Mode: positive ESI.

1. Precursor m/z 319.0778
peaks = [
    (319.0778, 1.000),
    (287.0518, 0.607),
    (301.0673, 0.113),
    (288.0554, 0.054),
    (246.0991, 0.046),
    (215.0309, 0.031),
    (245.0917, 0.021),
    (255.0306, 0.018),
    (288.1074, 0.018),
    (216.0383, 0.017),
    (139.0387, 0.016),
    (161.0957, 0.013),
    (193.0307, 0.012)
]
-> Likely formula C14H16O7 ([M+Na]+, ion C14H16NaO7+). (p = 0.98). Observed at 222 s.
Peak formulas, by exact mass: 319.0778 precursor | 301.0673 C14H14NaO6+ (loss of H2O) | 287.0518 C13H12NaO6+ (loss of CH4O) | 215.0309 C10H8NaO4+

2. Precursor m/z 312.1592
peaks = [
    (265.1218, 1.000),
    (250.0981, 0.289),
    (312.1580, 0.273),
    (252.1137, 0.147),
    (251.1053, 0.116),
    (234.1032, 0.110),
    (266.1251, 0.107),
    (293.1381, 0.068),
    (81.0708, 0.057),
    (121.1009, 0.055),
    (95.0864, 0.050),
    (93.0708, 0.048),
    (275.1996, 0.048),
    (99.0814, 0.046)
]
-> The ion is C19H22NO3+. (p = 1.00). Observed at 243 s.
Peak formulas, by exact mass: 312.1580 precursor | 265.1218 C18H17O2+ (loss of CH5NO) | 252.1137 C17H16O2+• | 251.1053 C17H15O2+ (loss of C2H7NO) | 250.0981 C17H14O2+• | 234.1032 C17H14O+•

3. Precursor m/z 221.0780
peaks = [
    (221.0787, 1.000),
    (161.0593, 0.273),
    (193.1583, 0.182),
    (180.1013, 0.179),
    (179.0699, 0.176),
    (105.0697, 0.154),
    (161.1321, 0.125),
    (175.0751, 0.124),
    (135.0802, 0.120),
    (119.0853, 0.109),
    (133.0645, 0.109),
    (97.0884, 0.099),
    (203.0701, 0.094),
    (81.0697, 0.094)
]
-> The ion is C10H14NaO4+. Another ion of the same compound would help confirm this. (p = 0.98). Observed at 240 s.
Peak formulas, by exact mass: 221.0787 precursor | 179.0699 C10H11O3+ (loss of H3NaO) | 161.0593 C10H9O2+ (loss of H5NaO2) | 135.0802 C9H11O+ (loss of CH3NaO3) | 133.0645 C9H9O+ (loss of CH5NaO3) | 119.0853 C9H11+ | 105.0697 C8H9+ | 81.0697 C6H9+

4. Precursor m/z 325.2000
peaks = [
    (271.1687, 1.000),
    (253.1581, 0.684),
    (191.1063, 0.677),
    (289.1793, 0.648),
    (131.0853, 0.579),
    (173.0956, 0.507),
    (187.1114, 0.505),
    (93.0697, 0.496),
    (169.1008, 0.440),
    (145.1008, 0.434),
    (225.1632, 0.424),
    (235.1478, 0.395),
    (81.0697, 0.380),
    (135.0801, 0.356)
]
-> Likely formula C18H28O5 ([M+H]+, ion C18H29O5+). (p = 0.80). Observed at 240 s.
Peak formulas, by exact mass: 289.1793 C18H25O3+ (loss of 2 H2O) | 271.1687 C18H23O2+ (loss of 3 H2O) | 253.1581 C18H21O+ (loss of H8O4) | 235.1478 C18H19+ (loss of H10O5) | 225.1632 C17H21+ | 191.1063 C12H15O2+ | 173.0956 C12H13O+ | 169.1008 C13H13+ | 145.1008 C11H13+ | 135.0801 C9H11O+ | 131.0853 C10H11+ | 93.0697 C7H9+ | 81.0697 C6H9+

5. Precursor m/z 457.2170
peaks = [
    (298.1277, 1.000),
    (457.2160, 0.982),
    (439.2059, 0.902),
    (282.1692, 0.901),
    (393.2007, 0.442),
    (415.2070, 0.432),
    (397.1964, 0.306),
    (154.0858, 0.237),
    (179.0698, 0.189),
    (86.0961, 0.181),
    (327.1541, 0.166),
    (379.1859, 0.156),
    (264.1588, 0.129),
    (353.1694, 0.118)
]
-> Likely formula C21H32N2O9 ([M+H]+, ion C21H33N2O9+). Class: Carboxylic acids and derivatives. (p = 0.94). Observed at 223 s.
Peak formulas, by exact mass: 457.2160 precursor | 439.2059 C21H31N2O8+ (loss of H2O) | 415.2070 C19H31N2O8+ (loss of C2H2O) | 397.1964 C19H29N2O7+ (loss of C2H4O2) | 393.2007 C20H29N2O6+ (loss of CH2O2 + H2O) | 379.1859 C19H27N2O6+ (loss of C2H6O3) | 353.1694 C17H25N2O6+ | 327.1541 C15H23N2O6+ | 298.1277 C14H20NO6+ | 282.1692 C15H24NO4+ | 264.1588 C15H22NO3+ | 179.0698 C10H11O3+ | 154.0858 C8H12NO2+ | 86.0961 C5H12N+

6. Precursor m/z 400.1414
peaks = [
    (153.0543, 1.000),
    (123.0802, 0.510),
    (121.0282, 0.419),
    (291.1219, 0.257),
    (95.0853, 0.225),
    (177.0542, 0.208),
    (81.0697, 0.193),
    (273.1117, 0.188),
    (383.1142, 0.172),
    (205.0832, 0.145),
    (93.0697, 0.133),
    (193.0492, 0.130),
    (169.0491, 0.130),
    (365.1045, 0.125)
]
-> Best ion formula, uncertain: C18H26NO7S+. (p = 0.61). Observed at 249 s.
Peak formulas, by exact mass: 383.1142 C18H23O7S+ (loss of NH3) | 365.1045 C18H21O6S+ (loss of H2O + NH3) | 291.1219 C16H19O5+ | 273.1117 C16H17O4+ | 193.0492 C10H9O4+ | 177.0542 C10H9O3+ | 169.0491 C8H9O4+ | 153.0543 C8H9O3+ | 123.0802 C8H11O+ | 121.0282 C7H5O2+ | 95.0853 C7H11+ | 93.0697 C7H9+ | 81.0697 C6H9+

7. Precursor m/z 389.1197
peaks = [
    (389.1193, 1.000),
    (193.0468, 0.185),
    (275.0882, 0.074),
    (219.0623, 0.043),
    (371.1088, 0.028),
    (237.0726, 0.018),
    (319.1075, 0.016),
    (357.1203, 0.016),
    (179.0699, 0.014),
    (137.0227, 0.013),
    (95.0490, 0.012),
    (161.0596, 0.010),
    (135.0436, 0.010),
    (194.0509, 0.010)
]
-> The ion is C18H22NaO8+. (p = 0.91). Observed at 242 s.
Peak formulas, by exact mass: 389.1193 precursor | 371.1088 C18H20NaO7+ (loss of H2O) | 275.0882 C13H16NaO5+ | 237.0726 C10H14NaO5+ | 219.0623 C10H12NaO4+ | 193.0468 C8H10NaO4+ | 179.0699 C10H11O3+ | 161.0596 C10H9O2+ | 137.0227 C7H5O3+ | 135.0436 C8H7O2+ | 95.0490 C6H7O+

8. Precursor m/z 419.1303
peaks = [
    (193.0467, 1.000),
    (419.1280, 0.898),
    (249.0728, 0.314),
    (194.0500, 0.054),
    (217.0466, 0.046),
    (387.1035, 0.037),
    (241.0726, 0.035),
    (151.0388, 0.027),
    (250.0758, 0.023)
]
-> Likely formula C19H24O9 ([M+Na]+, ion C19H24NaO9+). (p = 0.98). Observed at 233 s.
Peak formulas, by exact mass: 419.1280 precursor | 249.0728 C11H14NaO5+ | 217.0466 C10H10NaO4+ | 193.0467 C8H10NaO4+

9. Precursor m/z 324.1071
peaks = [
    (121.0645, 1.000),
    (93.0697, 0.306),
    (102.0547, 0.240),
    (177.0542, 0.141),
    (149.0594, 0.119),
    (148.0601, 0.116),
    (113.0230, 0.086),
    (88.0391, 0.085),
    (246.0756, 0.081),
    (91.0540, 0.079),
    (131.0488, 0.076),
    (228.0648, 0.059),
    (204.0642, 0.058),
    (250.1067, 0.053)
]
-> The ion is C15H18NO7+. (p = 0.98). Observed at 230 s.
Peak formulas, by exact mass: 250.1067 C13H16NO4+ (loss of C2H2O3) | 246.0756 C13H12NO4+ (loss of C2H6O3) | 228.0648 C13H10NO3+ (loss of C2H8O4) | 204.0642 C11H10NO3+ | 177.0542 C10H9O3+ | 149.0594 C9H9O2+ | 148.0601 C5H10NO4+ | 131.0488 C9H7O+ | 121.0645 C8H9O+ | 113.0230 C5H5O3+ | 102.0547 C4H8NO2+ | 93.0697 C7H9+ | 91.0540 C7H7+ | 88.0391 C3H6NO2+

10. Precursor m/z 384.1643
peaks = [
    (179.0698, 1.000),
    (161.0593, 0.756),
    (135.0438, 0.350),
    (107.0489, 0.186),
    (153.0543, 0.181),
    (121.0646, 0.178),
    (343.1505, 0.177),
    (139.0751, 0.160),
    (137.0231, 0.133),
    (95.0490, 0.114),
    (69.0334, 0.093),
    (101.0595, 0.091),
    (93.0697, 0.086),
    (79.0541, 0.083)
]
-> Likely formula C18H22O8 ([M+NH4]+, ion C18H26NO8+). (p = 0.97). Observed at 234 s.
Peak formulas, by exact mass: 179.0698 C10H11O3+ | 161.0593 C10H9O2+ | 153.0543 C8H9O3+ | 139.0751 C8H11O2+ | 137.0231 C7H5O3+ | 135.0438 C8H7O2+ | 121.0646 C8H9O+ | 107.0489 C7H7O+ | 101.0595 C5H9O2+ | 95.0490 C6H7O+ | 93.0697 C7H9+ | 79.0541 C6H7+ | 69.0334 C4H5O+

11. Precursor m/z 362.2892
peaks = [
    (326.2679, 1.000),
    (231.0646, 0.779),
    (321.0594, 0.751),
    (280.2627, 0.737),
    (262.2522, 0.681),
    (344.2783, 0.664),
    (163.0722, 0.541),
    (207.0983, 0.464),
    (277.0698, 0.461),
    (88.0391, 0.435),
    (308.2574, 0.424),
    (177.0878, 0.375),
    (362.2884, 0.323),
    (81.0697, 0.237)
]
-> Likely formula C19H39NO5 ([M+H]+, ion C19H40NO5+). (p = 0.98). Observed at 232 s.
Peak formulas, by exact mass: 362.2884 precursor | 344.2783 C19H38NO4+ (loss of H2O) | 326.2679 C19H36NO3+ (loss of 2 H2O) | 308.2574 C19H34NO2+ (loss of 3 H2O) | 280.2627 C18H34NO+ (loss of CH6O4) | 262.2522 C18H32N+ | 88.0391 C3H6NO2+ | 81.0697 C6H9+

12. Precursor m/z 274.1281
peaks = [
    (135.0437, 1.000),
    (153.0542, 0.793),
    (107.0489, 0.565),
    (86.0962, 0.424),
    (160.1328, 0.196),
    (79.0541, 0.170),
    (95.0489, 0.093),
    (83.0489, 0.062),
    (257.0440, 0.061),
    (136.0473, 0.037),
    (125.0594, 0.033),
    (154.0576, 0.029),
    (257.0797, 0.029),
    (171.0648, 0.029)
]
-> The ion is C12H20NO6+. (p = 0.96). Observed at 227 s.
Peak formulas, by exact mass: 160.1328 C8H18NO2+ | 153.0542 C8H9O3+ | 135.0437 C8H7O2+ | 107.0489 C7H7O+ | 95.0489 C6H7O+ | 83.0489 C5H7O+ | 79.0541 C6H7+

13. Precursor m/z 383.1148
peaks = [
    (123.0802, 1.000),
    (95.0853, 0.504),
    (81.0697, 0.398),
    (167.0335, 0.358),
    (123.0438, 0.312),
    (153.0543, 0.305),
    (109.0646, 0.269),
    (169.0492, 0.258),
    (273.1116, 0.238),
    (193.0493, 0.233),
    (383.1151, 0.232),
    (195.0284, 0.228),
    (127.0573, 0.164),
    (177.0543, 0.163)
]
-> The ion is C18H23O7S+. (p = 1.00). Observed at 249 s.
Peak formulas, by exact mass: 383.1151 precursor | 273.1116 C16H17O4+ | 195.0284 C9H7O5+ | 193.0493 C10H9O4+ | 177.0543 C10H9O3+ | 169.0492 C8H9O4+ | 167.0335 C8H7O4+ | 153.0543 C8H9O3+ | 127.0573 C7H11S+ | 123.0802 C8H11O+ | 123.0438 C7H7O2+ | 109.0646 C7H9O+ | 95.0853 C7H11+ | 81.0697 C6H9+

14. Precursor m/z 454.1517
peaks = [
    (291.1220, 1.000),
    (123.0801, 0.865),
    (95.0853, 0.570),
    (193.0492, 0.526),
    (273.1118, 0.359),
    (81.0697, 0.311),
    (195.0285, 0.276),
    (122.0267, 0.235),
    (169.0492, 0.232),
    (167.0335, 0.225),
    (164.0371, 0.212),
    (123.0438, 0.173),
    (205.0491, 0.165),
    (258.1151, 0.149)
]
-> Likely formula C21H27NO8S ([M+H]+, ion C21H28NO8S+). Class: Carboxylic acids and derivatives. (p = 0.96). Observed at 233 s.
Chance of each structure for C21H27NO8S [M+H]+: 20% CC(=O)NC(CSC1CCCC(C)OC(=O)Cc2cc(O)cc(O)c2C(=O)C1)C(=O)O (in silico) | 80% something else
Peak formulas, by exact mass: 291.1220 C16H19O5+ | 273.1118 C16H17O4+ | 258.1151 C12H20NO3S+ | 205.0491 C11H9O4+ | 195.0285 C9H7O5+ | 193.0492 C10H9O4+ | 169.0492 C8H9O4+ | 167.0335 C8H7O4+ | 164.0371 C5H10NO3S+ | 123.0801 C8H11O+ | 123.0438 C7H7O2+ | 122.0267 C3H8NO2S+ | 95.0853 C7H11+ | 81.0697 C6H9+

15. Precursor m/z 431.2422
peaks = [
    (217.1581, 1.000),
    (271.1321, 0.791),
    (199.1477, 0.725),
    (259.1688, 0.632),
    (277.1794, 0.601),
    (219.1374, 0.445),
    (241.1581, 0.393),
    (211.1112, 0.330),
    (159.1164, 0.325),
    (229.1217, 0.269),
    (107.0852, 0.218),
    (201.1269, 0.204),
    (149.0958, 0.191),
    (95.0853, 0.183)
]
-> The ion is C25H35O6+. (p = 0.93). Observed at 238 s.
Peak formulas, by exact mass: 277.1794 C17H25O3+ | 271.1321 C17H19O3+ | 259.1688 C17H23O2+ | 241.1581 C17H21O+ | 229.1217 C15H17O2+ | 219.1374 C14H19O2+ | 217.1581 C15H21O+ | 211.1112 C15H15O+ | 201.1269 C14H17O+ | 199.1477 C15H19+ | 159.1164 C12H15+ | 149.0958 C10H13O+ | 107.0852 C8H11+ | 95.0853 C7H11+

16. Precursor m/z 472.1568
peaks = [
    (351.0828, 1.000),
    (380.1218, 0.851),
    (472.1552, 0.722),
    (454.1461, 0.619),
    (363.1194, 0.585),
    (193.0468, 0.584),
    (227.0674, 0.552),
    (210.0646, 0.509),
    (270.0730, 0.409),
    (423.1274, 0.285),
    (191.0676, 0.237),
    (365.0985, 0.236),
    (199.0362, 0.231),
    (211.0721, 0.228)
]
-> Ion C22H27NNaO9+; neutral C22H27NO9, RDBE 10; structure open. Observed at 253 s.
Peak formulas, by exact mass: 472.1552 precursor | 454.1461 C22H25NNaO8+ (loss of H2O) | 380.1218 C20H21NaO6+• | 365.0985 C19H18NaO6+ | 363.1194 C20H20NaO5+ | 351.0828 C18H16NaO6+ | 270.0730 C13H13NNaO4+ | 227.0674 C12H12NaO3+ | 211.0721 C12H12NaO2+ | 210.0646 C12H11NaO2+• | 199.0362 C10H8NaO3+ | 193.0468 C8H10NaO4+ | 191.0676 C9H12NaO3+

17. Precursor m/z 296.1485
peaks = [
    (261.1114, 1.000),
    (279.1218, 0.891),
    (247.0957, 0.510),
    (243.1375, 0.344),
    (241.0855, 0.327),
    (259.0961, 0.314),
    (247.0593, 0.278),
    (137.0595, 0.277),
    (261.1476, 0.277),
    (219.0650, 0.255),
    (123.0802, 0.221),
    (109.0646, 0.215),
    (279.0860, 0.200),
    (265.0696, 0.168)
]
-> The ion is C15H22NO5+. (p = 0.99). Observed at 227 s.
Peak formulas, by exact mass: 279.1218 C15H19O5+ (loss of NH3) | 261.1114 C15H17O4+ (loss of H2O + NH3) | 247.0957 C14H15O4+ (loss of CH7NO) | 219.0650 C12H11O4+ (loss of C3H11NO) | 137.0595 C8H9O2+ | 123.0802 C8H11O+ | 109.0646 C7H9O+

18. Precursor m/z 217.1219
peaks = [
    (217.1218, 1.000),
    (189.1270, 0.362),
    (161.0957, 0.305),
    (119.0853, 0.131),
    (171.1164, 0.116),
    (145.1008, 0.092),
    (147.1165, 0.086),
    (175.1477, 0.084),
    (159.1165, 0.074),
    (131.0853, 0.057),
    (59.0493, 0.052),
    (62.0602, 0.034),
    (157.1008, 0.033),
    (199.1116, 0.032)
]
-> The ion is C14H17O2+. (p = 1.00). Observed at 249 s.
Peak formulas, by exact mass: 217.1218 precursor | 199.1116 C14H15O+ (loss of H2O) | 189.1270 C13H17O+ (loss of CO) | 171.1164 C13H15+ (loss of CH2O2) | 161.0957 C11H13O+ (loss of C3H4O) | 159.1165 C12H15+ (loss of C2H2O2) | 157.1008 C12H13+ (loss of C2H4O2) | 147.1165 C11H15+ (loss of C3H2O2) | 145.1008 C11H13+ (loss of C3H4O2) | 131.0853 C10H11+ (loss of C4H6O2) | 119.0853 C9H11+ (loss of C5H6O2) | 59.0493 C3H7O+

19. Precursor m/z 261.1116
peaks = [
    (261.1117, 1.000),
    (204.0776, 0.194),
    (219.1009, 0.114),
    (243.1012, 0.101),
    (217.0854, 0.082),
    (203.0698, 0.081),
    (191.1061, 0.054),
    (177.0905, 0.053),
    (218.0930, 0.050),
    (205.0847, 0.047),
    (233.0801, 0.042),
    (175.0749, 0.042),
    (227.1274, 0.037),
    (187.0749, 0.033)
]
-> The ion is C15H17O4+. (p = 1.00). Observed at 226 s.
Peak formulas, by exact mass: 261.1117 precursor | 243.1012 C15H15O3+ (loss of H2O) | 233.0801 C13H13O4+ (loss of C2H4) | 219.1009 C13H15O3+ (loss of C2H2O) | 218.0930 C13H14O3+• | 217.0854 C13H13O3+ (loss of C2H4O) | 205.0847 C12H13O3+ (loss of C3H4O) | 204.0776 C12H12O3+• | 203.0698 C12H11O3+ (loss of C3H6O) | 191.1061 C12H15O2+ (loss of C3H2O2) | 187.0749 C12H11O2+ (loss of C3H6O2) | 177.0905 C11H13O2+ (loss of C4H4O2) | 175.0749 C11H11O2+ (loss of C4H6O2)

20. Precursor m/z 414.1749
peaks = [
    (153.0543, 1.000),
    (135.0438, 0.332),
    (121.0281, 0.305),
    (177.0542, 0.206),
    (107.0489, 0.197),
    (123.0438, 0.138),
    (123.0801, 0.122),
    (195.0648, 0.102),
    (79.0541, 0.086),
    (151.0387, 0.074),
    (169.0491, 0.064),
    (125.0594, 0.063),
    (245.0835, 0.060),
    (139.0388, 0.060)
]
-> Likely formula C19H24O9 ([M+NH4]+, ion C19H28NO9+). (p = 0.98). Observed at 234 s.
Peak formulas, by exact mass: 195.0648 C10H11O4+ | 177.0542 C10H9O3+ | 169.0491 C8H9O4+ | 153.0543 C8H9O3+ | 151.0387 C8H7O3+ | 139.0388 C7H7O3+ | 135.0438 C8H7O2+ | 125.0594 C7H9O2+ | 123.0801 C8H11O+ | 123.0438 C7H7O2+ | 121.0281 C7H5O2+ | 107.0489 C7H7O+ | 79.0541 C6H7+

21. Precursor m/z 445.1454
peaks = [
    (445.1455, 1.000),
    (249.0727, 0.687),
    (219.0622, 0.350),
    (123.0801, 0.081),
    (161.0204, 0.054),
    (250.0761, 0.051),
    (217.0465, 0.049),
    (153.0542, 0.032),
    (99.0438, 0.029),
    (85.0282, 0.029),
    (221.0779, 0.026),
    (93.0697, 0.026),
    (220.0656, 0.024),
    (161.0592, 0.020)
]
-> Likely formula C21H26O9 ([M+Na]+, ion C21H26NaO9+). (p = 0.92). Observed at 239 s.
Peak formulas, by exact mass: 445.1455 precursor | 249.0727 C11H14NaO5+ | 219.0622 C10H12NaO4+ | 217.0465 C10H10NaO4+ | 161.0204 C7H6NaO3+ | 153.0542 C8H9O3+ | 123.0801 C8H11O+ | 99.0438 C5H7O2+ | 85.0282 C4H5O2+

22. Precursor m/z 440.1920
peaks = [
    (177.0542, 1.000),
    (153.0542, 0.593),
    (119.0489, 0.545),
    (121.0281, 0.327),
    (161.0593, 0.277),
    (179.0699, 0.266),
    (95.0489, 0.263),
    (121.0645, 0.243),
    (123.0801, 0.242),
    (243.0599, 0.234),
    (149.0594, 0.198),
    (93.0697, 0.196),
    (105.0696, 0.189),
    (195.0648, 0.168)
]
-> Likely formula C21H26O9 ([M+NH4]+, ion C21H30NO9+). (p = 0.96). Observed at 240 s.
Peak formulas, by exact mass: 195.0648 C10H11O4+ | 179.0699 C10H11O3+ | 177.0542 C10H9O3+ | 161.0593 C10H9O2+ | 153.0542 C8H9O3+ | 149.0594 C9H9O2+ | 123.0801 C8H11O+ | 121.0645 C8H9O+ | 121.0281 C7H5O2+ | 119.0489 C8H7O+ | 105.0696 C8H9+ | 95.0489 C6H7O+ | 93.0697 C7H9+

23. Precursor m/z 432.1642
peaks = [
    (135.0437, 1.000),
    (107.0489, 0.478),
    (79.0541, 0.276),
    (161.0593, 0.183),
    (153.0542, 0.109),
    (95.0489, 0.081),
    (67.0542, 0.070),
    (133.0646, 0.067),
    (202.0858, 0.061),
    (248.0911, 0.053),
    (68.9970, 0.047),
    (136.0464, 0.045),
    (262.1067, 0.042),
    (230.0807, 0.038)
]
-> The ion is C22H26NO8+. (p = 0.98). Observed at 228 s.
Peak formulas, by exact mass: 262.1067 C14H16NO4+ | 248.0911 C13H14NO4+ | 202.0858 C12H12NO2+ | 161.0593 C10H9O2+ | 153.0542 C8H9O3+ | 135.0437 C8H7O2+ | 133.0646 C9H9O+ | 107.0489 C7H7O+ | 95.0489 C6H7O+ | 79.0541 C6H7+ | 68.9970 C3HO2+ | 67.0542 C5H7+

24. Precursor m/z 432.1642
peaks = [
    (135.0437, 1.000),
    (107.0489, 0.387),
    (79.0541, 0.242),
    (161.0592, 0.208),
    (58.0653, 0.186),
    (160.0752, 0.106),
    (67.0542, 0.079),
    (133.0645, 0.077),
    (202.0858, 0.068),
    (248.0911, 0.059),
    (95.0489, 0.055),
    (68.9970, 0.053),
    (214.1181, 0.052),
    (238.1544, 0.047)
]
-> The ion is C22H26NO8+. (p = 0.98). Observed at 253 s.
Peak formulas, by exact mass: 248.0911 C13H14NO4+ | 202.0858 C12H12NO2+ | 161.0592 C10H9O2+ | 160.0752 C10H10NO+ | 135.0437 C8H7O2+ | 133.0645 C9H9O+ | 107.0489 C7H7O+ | 95.0489 C6H7O+ | 79.0541 C6H7+ | 68.9970 C3HO2+ | 67.0542 C5H7+ | 58.0653 C3H8N+

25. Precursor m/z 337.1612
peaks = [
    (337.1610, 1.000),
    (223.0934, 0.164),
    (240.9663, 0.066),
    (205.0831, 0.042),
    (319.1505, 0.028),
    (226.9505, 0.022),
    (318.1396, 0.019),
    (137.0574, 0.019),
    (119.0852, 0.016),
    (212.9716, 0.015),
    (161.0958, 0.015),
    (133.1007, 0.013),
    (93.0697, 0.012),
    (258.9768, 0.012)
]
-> The ion is C16H26NaO6+. (p = 0.93). Observed at 239 s.
Peak formulas, by exact mass: 337.1610 precursor | 319.1505 C16H24NaO5+ (loss of H2O) | 223.0934 C10H16NaO4+ | 205.0831 C10H14NaO3+ | 161.0958 C11H13O+ | 137.0574 C6H10NaO2+ | 133.1007 C10H13+ | 119.0852 C9H11+ | 93.0697 C7H9+

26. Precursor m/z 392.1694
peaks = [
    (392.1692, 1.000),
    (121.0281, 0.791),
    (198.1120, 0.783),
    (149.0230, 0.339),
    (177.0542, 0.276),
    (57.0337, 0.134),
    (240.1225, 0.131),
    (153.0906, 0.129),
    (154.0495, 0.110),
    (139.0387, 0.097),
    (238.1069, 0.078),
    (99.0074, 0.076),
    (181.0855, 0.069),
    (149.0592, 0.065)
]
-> Likely formula C20H25NO7 ([M+H]+, ion C20H26NO7+). (p = 0.93). Observed at 253 s.
Peak formulas, by exact mass: 392.1692 precursor | 240.1225 C12H18NO4+ | 238.1069 C12H16NO4+ | 198.1120 C10H16NO3+ | 181.0855 C10H13O3+ | 177.0542 C10H9O3+ | 154.0495 C7H8NO3+ | 153.0906 C9H13O2+ | 149.0592 C9H9O2+ | 149.0230 C8H5O3+ | 139.0387 C7H7O3+ | 121.0281 C7H5O2+ | 99.0074 C4H3O3+ | 57.0337 C3H5O+

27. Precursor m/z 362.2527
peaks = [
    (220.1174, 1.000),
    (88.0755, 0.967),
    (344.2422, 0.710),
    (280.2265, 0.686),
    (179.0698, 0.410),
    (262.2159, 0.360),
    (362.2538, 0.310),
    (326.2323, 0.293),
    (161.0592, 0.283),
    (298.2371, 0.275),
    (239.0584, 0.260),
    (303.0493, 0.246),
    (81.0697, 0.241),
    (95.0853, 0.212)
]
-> Likely formula C18H35NO6 ([M+H]+, ion C18H36NO6+). (p = 0.92). Observed at 222 s.
Peak formulas, by exact mass: 362.2538 precursor | 344.2422 C18H34NO5+ (loss of H2O) | 326.2323 C18H32NO4+ (loss of 2 H2O) | 298.2371 C17H32NO3+ (loss of CH2O2 + H2O) | 280.2265 C17H30NO2+ (loss of CH6O4) | 262.2159 C17H28NO+ | 220.1174 C9H18NO5+ | 179.0698 C10H11O3+ | 161.0592 C10H9O2+ | 95.0853 C7H11+ | 88.0755 C4H10NO+ | 81.0697 C6H9+

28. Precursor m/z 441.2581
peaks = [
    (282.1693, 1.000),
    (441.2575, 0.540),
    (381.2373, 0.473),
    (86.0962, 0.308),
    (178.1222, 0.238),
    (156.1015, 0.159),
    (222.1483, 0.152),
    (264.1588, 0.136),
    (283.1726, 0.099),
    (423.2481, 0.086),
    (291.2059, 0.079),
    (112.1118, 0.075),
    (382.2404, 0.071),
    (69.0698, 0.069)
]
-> Formula C22H36N2O7 ([M+H]+), rings plus double bonds: 6. No structure assigned. Observed at 223 s.
Peak formulas, by exact mass: 441.2575 precursor | 423.2481 C22H35N2O6+ (loss of H2O) | 381.2373 C20H33N2O5+ (loss of C2H4O2) | 291.2059 C17H27N2O2+ | 282.1693 C15H24NO4+ | 264.1588 C15H22NO3+ | 222.1483 C13H20NO2+ | 178.1222 C11H16NO+ | 156.1015 C8H14NO2+ | 112.1118 C7H14N+ | 86.0962 C5H12N+ | 69.0698 C5H9+

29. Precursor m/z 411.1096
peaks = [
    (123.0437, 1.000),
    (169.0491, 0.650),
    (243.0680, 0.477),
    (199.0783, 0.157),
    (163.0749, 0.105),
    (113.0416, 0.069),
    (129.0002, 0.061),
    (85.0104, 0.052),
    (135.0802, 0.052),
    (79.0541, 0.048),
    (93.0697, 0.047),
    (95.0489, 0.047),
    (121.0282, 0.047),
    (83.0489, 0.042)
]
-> Likely formula C19H22O8S ([M+H]+, ion C19H23O8S+). (p = 0.95). Observed at 245 s.
Chance of each structure for C19H22O8S [M+H]+: 31% Cyclothiocurvularin A, CC1CCCC2SCC(O)(C(=O)O)C2C(=O)c2c(O)cc(O)cc2CC(=O)O1 | 69% something else
Peak formulas, by exact mass: 243.0680 C11H15O4S+ | 199.0783 C10H15O2S+ | 169.0491 C8H9O4+ | 163.0749 C10H11O2+ | 135.0802 C9H11O+ | 129.0002 C5H5O2S+ | 123.0437 C7H7O2+ | 121.0282 C7H5O2+ | 113.0416 C6H9S+ | 95.0489 C6H7O+ | 93.0697 C7H9+ | 85.0104 C4H5S+ | 83.0489 C5H7O+ | 79.0541 C6H7+

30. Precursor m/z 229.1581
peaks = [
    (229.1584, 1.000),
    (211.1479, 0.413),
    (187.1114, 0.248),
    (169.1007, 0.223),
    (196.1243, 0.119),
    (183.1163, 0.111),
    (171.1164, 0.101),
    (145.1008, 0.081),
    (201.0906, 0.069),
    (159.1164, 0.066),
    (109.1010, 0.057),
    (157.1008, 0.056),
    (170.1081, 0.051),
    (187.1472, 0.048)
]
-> The ion is C16H21O+. (p = 1.00). Observed at 241 s.
Peak formulas, by exact mass: 229.1584 precursor | 211.1479 C16H19+ (loss of H2O) | 196.1243 C15H16+• | 187.1472 C14H19+ (loss of C2H2O) | 187.1114 C13H15O+ (loss of C3H6) | 183.1163 C14H15+ (loss of C2H6O) | 171.1164 C13H15+ (loss of C3H6O) | 170.1081 C13H14+• | 169.1007 C13H13+ (loss of C3H8O) | 159.1164 C12H15+ (loss of C4H6O) | 157.1008 C12H13+ (loss of C4H8O) | 145.1008 C11H13+ (loss of C5H8O) | 109.1010 C8H13+

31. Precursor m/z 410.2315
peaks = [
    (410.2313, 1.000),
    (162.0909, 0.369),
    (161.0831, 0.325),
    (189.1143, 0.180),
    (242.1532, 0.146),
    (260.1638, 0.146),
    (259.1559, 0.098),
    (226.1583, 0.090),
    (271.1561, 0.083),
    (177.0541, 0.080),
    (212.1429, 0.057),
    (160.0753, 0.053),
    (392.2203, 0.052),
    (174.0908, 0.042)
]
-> Best ion formula, uncertain: C25H32NO4+. (p = 0.89). Observed at 237 s.
Peak formulas, by exact mass: 410.2313 precursor | 392.2203 C25H30NO3+ (loss of H2O) | 271.1561 C17H21NO2+• | 260.1638 C16H22NO2+ | 259.1559 C16H21NO2+• | 242.1532 C16H20NO+ | 226.1583 C16H20N+ | 212.1429 C15H18N+ | 189.1143 C12H15NO+• | 177.0541 C10H9O3+ | 174.0908 C11H12NO+ | 162.0909 C10H12NO+ | 161.0831 C10H11NO+• | 160.0753 C10H10NO+

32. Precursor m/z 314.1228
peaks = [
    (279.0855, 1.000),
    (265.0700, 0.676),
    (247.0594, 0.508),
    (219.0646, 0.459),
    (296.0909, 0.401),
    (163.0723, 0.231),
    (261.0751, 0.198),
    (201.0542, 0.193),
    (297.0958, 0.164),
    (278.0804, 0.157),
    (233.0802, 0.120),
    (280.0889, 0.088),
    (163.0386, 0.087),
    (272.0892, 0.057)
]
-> Likely formula C14H16O7 ([M+NH4]+, ion C14H20NO7+). (p = 1.00). Observed at 224 s.
Peak formulas, by exact mass: 279.0855 C14H15O6+ (loss of H2O + NH3) | 265.0700 C13H13O6+ (loss of CH7NO) | 261.0751 C14H13O5+ (loss of 2 H2O + NH3) | 247.0594 C13H11O5+ (loss of CH9NO2) | 233.0802 C13H13O4+ (loss of CH7NO3) | 219.0646 C12H11O4+ (loss of C2H9NO3) | 201.0542 C12H9O3+ | 163.0386 C9H7O3+

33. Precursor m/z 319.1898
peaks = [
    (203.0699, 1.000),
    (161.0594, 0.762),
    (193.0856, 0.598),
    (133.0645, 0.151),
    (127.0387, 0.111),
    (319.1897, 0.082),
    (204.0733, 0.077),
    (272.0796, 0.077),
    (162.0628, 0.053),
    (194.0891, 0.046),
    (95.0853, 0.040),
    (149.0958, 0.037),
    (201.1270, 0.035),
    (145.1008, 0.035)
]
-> The ion is C19H27O4+. (p = 0.95). Observed at 253 s.
Peak formulas, by exact mass: 319.1897 precursor | 203.0699 C12H11O3+ | 193.0856 C11H13O3+ | 161.0594 C10H9O2+ | 133.0645 C9H9O+ | 127.0387 C6H7O3+

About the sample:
Organism: Alternaria
Mass spectrometer: Q Exactive
Sample metadata: extract: ethyl acetate; method: C18 reverse phase, positive ESI, Q Exactive; material: fungal culture extract; time: 3 weeks
Study: Chemical and Genetic Fungal Diversity
